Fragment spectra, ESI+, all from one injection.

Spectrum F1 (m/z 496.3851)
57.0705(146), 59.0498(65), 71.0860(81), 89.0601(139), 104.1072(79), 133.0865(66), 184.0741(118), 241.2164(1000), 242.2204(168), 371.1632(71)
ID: C25H54NO8+; most likely C25H50O8 as [M+NH4]+. No structure assigned. Likely class: Fatty Acyls. Retention 5.7 min.
Structure candidates for C25H50O8 [M+NH4]+, most likely first: 0.14 CCCCCCCCCCCCC(=O)OCCOCCOCCOCCOCCOCCO (in silico); 0.05 CC(C)CCCCCCCCCC(=O)OCCOCCOCCOCCOCCOCCO (in silico); 0.81 none of these

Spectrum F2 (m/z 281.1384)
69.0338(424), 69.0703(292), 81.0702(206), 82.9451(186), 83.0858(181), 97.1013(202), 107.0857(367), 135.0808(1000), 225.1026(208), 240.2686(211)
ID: Peaks explained: 135.0808 C9H11O+, 69.0338 C4H5O+. Composition C15H21O5+; not identified further. Retention 4.8 min.

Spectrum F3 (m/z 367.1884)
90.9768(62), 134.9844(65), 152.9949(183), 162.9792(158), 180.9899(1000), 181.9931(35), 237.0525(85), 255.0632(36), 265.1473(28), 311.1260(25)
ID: Fragment formulas: 237.0525 C8H14O6P+, 180.9899 C4H6O6P+, 162.9792 C4H4O5P+, 152.9949 C3H6O5P+. C16H32O7P+; most likely C16H31O7P as [M+H]+. No structure assigned. Likely class: Organic phosphonic acids and derivatives. Retention 4.8 min.
Structure candidates for C16H31O7P [M+H]+, most likely first: 0.07 CCCCOC(=O)CC(C(=O)O)P(=O)(OCCCC)OCCCC (in silico); 0.05 CCCCOC(=O)CC(C(=O)OCCCC)P(=O)(OCC)OCC (in silico); 0.88 none of these

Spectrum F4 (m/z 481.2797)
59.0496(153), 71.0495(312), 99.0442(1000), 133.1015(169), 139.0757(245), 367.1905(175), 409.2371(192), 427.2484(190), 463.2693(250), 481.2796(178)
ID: Best ion formula, uncertain: C26H41O8+. Retention 3.6 min.

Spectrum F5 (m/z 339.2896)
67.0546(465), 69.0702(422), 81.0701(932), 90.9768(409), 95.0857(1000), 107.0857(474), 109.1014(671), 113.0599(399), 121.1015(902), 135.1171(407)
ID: Composition C21H39O3+; not identified further. Retention 6.3 min.

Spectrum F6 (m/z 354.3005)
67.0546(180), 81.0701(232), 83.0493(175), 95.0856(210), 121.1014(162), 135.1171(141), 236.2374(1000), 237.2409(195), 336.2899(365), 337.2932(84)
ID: Assigned ions: 336.2899 C21H38NO2+, 236.2374 C16H30N+, 81.0701 C6H9+. C21H40NO3+; most likely C21H39NO3 as [M+H]+. No structure assigned. Retention 4.4 min.

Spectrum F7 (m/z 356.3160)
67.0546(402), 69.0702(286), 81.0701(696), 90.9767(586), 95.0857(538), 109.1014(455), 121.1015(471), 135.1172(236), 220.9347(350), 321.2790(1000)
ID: C21H42NO3+; most likely C21H38O3 as [M+NH4]+. No structure assigned. Retention 6.3 min.
Structure candidates for C21H38O3 [M+NH4]+, most likely first: 0.10 1,2-dihydroxyhenicosa-12,15-dien-4-one, CCCCCC=CCC=CCCCCCCCC(=O)CC(O)CO; 0.04 18-oxononadec-11-en-7-yl acetate, CCCCCCC(CCCC=CCCCCCC(C)=O)OC(C)=O; 0.86 none of these

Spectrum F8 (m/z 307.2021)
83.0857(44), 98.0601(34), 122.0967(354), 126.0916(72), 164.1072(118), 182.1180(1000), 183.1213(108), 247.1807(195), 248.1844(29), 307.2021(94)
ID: Best ion formula, uncertain: C17H27N2O3+. Retention 3.7 min.

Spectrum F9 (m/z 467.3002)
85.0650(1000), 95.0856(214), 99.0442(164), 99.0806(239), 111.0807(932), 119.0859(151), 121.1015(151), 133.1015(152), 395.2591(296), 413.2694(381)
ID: Composition C26H43O7+; not identified further. Retention 3.6 min.

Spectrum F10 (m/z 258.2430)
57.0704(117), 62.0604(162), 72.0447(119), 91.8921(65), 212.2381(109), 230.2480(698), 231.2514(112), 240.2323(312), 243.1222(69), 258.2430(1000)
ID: C15H32NO2+; most likely C15H31NO2 as [M+H]+. No structure assigned. Retention 5.4 min.
Structure candidates for C15H31NO2 [M+H]+, most likely first: 0.20 CCCCCCCCCCCCN(C=O)CCO (in silico); 0.80 none of these

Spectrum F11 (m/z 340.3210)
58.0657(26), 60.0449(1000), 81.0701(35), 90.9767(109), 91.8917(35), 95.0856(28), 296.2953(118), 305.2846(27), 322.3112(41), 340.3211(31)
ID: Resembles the [M+H]+ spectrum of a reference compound (CCCCCCCCCCCCCCCCCCC(=O)NC(CO)C(=O)O, m/z 386.3265); the precursor differs by -CH2O2. So [M+H]+ of C21H41NO2. The formula is firmer than the structure. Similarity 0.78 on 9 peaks. Retention 5.5 min.

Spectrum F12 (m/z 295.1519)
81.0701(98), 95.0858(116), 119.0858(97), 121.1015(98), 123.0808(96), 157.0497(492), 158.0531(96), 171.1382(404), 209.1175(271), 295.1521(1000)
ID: Composition C14H24NaO5+; not identified further. This ion alone may not settle the call. Retention 3.7 min.

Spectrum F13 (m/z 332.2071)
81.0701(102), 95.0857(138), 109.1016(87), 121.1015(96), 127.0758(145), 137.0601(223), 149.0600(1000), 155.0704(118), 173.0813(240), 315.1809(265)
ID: C16H30NO6+; most likely C16H26O6 as [M+NH4]+. No structure assigned. Retention 4.0 min.

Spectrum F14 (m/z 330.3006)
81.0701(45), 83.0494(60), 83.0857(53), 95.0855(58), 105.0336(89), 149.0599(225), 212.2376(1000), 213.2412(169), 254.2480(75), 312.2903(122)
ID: Peaks explained: 312.2903 C19H38NO2+, 212.2376 C14H30N+. C19H40NO3+; most likely C19H39NO3 as [M+H]+. No structure assigned. Retention 4.5 min.

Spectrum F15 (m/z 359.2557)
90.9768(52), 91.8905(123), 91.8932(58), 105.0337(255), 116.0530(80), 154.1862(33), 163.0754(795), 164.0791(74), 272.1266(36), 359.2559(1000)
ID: Composition C21H36NaO3+; not identified further. This ion alone may not settle the call. Retention 6.1 min.

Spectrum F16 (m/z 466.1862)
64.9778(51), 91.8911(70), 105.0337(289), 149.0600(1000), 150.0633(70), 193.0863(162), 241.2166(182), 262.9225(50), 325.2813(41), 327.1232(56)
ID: C26H28NO7+; most likely C26H24O7 as [M+NH4]+. No structure assigned. Retention 5.8 min.
Structure candidates for C26H24O7 [M+NH4]+, most likely first: 0.11 O=C(OCCOCCOC(=O)c1ccccc1COC(=O)c1ccccc1)c1ccccc1 (in silico); 0.89 none of these

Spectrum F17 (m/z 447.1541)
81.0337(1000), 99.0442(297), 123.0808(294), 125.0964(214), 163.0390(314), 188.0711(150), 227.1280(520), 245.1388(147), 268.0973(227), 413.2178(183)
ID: C25H23N2O6+; most likely C25H22N2O6 as [M+H]+. No structure assigned. Likely class: Carboxylic acids and derivatives. Retention 3.9 min.
Structure candidates for C25H22N2O6 [M+H]+, most likely first: 0.16 O=C(O)C(Cc1c[nH]c2ccccc12)N(Cc1ccco1)C(=O)C=Cc1ccc(O)c(O)c1 (in silico); 0.84 none of these

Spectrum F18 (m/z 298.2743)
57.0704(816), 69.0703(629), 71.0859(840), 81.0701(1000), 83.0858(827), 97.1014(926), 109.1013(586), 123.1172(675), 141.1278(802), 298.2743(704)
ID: Main product ions: 141.1278 C9H17O+, 97.1014 C7H13+, 83.0858 C6H11+, 81.0701 C6H9+, 71.0859 C5H11+, 57.0704 C4H9+. Composition C18H36NO2+; not identified further. Likely class: Fatty Acyls. Retention 5.6 min.

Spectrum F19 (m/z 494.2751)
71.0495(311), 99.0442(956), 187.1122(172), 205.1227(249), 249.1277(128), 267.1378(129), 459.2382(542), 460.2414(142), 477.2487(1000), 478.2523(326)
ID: Main product ions: 477.2487 C26H37O8+, 459.2382 C26H35O7+, 99.0442 C5H7O2+. C26H40NO8+; most likely C26H36O8 as [M+NH4]+. No structure assigned. Retention 3.6 min.

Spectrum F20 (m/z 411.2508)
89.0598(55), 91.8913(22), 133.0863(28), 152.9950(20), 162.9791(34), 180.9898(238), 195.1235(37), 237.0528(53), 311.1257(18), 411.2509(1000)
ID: C24H36NaO4+; most likely C24H36O4 as [M+Na]+. No structure assigned. Likely class: Steroids and steroid derivatives. This ion alone may not settle the call. Retention 4.8 min.

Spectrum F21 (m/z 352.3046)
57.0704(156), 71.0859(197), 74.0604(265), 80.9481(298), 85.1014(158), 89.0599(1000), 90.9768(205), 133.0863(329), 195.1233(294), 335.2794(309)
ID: Composition C18H42NO5+; not identified further. Likely class: Organooxygen compounds. Retention 5.4 min.

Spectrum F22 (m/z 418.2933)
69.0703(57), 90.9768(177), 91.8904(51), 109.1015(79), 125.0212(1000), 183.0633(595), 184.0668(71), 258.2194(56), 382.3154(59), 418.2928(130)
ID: Composition C23H41NNaO4+; not identified further. This ion alone may not settle the call. Retention 4.7 min.

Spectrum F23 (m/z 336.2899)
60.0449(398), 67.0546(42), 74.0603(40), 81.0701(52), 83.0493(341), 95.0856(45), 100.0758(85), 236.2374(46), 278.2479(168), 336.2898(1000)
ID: Composition C21H38NO2+; not identified further. Retention 4.7 min.

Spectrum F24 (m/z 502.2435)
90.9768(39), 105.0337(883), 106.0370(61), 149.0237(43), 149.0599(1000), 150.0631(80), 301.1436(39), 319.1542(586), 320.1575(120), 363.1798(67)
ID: C27H36NO8+; most likely C27H32O8 as [M+NH4]+. No structure assigned. Retention 5.2 min.
Structure candidates for C27H32O8 [M+NH4]+, most likely first: 0.17 O=C(CCCCCCCC(=O)OCCOC(=O)c1ccccc1)OCCOC(=O)c1ccccc1 (in silico); 0.83 none of these

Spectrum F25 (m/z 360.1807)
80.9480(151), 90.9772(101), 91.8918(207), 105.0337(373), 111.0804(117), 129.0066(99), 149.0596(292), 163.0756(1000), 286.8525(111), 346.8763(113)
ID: Main product ions: 163.0756 C10H11O2+, 149.0596 C9H9O2+, 111.0804 C7H11O+, 105.0337 C7H5O+. Composition C20H26NO5+; not identified further. Retention 5.2 min.

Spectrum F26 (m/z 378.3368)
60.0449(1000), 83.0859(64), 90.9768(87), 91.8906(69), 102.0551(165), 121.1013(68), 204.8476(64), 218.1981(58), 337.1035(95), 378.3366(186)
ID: Fragments: 121.1013 C9H13+, 102.0551 C4H8NO2+, 60.0449 C2H6NO+. Composition C24H44NO2+; not identified further. Retention 5.3 min.

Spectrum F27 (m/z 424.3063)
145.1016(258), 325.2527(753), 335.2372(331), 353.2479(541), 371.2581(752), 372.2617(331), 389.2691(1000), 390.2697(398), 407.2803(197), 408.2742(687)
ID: Composition C24H42NO5+; not identified further. Likely class: Steroids and steroid derivatives. Retention 4.0 min.

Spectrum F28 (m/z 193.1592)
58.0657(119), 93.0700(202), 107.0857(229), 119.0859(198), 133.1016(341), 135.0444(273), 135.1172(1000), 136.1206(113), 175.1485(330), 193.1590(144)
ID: Composition C13H21O+; not identified further. Likely class: Prenol lipids. Retention 3.7 min.

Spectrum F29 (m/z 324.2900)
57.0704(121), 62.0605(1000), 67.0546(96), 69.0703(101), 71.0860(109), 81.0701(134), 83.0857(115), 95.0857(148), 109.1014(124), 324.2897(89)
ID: Lipid NAE 18:2 (C20H37NO2, [M+H]+); chains and positions are not fixed. Retention 5.9 min.

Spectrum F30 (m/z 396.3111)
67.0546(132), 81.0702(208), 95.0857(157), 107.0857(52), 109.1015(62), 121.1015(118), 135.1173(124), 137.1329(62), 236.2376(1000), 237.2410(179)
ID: Assigned ions: 236.2376 C16H30N+, 95.0857 C7H11+, 81.0702 C6H9+, 67.0546 C5H7+. Composition C23H42NO4+; not identified further. Likely class: Fatty Acyls. Retention 4.7 min.

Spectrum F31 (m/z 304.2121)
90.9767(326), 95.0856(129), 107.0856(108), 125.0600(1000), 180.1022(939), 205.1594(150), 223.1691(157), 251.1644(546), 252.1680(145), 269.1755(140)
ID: Fragments: 269.1755 C15H25O4+, 251.1644 C15H23O3+, 223.1691 C14H23O2+, 205.1594 C14H21O+, 125.0600 C7H9O2+, 95.0856 C7H11+. C15H30NO5+; most likely C15H26O5 as [M+NH4]+. No structure assigned. Retention 3.8 min.
Structure candidates for C15H26O5 [M+NH4]+, most likely first: 0.11 7-oxopentadecanedioic acid, O=C(O)CCCCCCCC(=O)CCCCCC(=O)O; 0.89 none of these

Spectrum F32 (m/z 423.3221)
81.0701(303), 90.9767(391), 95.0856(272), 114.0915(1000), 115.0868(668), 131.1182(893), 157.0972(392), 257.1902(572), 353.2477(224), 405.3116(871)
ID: C24H43N2O4+; most likely C24H42N2O4 as [M+H]+. No structure assigned. Retention 4.2 min.

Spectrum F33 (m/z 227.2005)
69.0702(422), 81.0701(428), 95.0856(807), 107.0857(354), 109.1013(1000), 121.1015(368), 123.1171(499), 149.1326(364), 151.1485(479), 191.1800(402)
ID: C14H27O2+; most likely C14H26O2 as [M+H]+. No structure assigned. Retention 5.0 min.

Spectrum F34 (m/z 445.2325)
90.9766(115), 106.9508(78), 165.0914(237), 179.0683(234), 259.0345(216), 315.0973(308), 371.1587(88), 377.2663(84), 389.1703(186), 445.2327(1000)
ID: Fragments: 315.0973 C12H21NaO6P+, 165.0914 C10H13O2+. C20H39NaO7P+; most likely C20H39O7P as [M+Na]+. No structure assigned. Retention 6.2 min.
Structure candidates for C20H39O7P [M+Na]+, most likely first: 0.35 dibutyl 2-dibutoxyphosphorylbutanedioate, CCCCOC(=O)CC(C(=O)OCCCC)P(=O)(OCCCC)OCCCC; 0.04 CC(C)COC(=O)CC(C(=O)OCC(C)C)P(=O)(OCC(C)C)OCC(C)C (in silico); 0.61 none of these

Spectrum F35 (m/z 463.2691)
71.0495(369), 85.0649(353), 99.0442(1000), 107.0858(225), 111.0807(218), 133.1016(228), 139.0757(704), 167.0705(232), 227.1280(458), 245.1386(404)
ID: Main product ions: 139.0757 C8H11O2+, 99.0442 C5H7O2+. Composition C26H39O7+; not identified further. Retention 3.6 min.

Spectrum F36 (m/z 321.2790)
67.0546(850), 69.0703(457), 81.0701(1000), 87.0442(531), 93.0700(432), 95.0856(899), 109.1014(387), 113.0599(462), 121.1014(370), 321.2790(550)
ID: Fragment formulas: 95.0856 C7H11+, 87.0442 C4H7O2+, 81.0701 C6H9+, 67.0546 C5H7+. Composition C21H37O2+; not identified further. Retention 6.3 min.

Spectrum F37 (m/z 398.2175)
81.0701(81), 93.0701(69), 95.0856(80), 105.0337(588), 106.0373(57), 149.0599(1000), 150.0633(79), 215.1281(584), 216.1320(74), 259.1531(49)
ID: Fragment formulas: 149.0599 C9H9O2+, 105.0337 C7H5O+. C20H32NO7+; most likely C20H28O7 as [M+NH4]+. No structure assigned. Likely class: Benzene and substituted derivatives. Retention 4.7 min.
Structure candidates for C20H28O7 [M+NH4]+, most likely first: 0.14 O=C(O)CCCCCCCC(=O)OCCOCCOC(=O)c1ccccc1 (in silico); 0.86 none of these

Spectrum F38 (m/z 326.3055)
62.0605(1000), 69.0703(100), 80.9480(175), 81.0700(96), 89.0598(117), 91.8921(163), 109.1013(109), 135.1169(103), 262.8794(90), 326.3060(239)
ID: [M+H]+ of NAE 18:1, C20H39NO2 (rule-based lipid annotation). The chain is known only by its carbons and double bonds. Retention 6.4 min.

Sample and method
Organism: Homo sapiens
Mass spectrometer: Q Exactive
Study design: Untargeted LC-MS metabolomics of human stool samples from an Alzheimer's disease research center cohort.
Material: stool
Study: U19 Stanford ADRC Samples
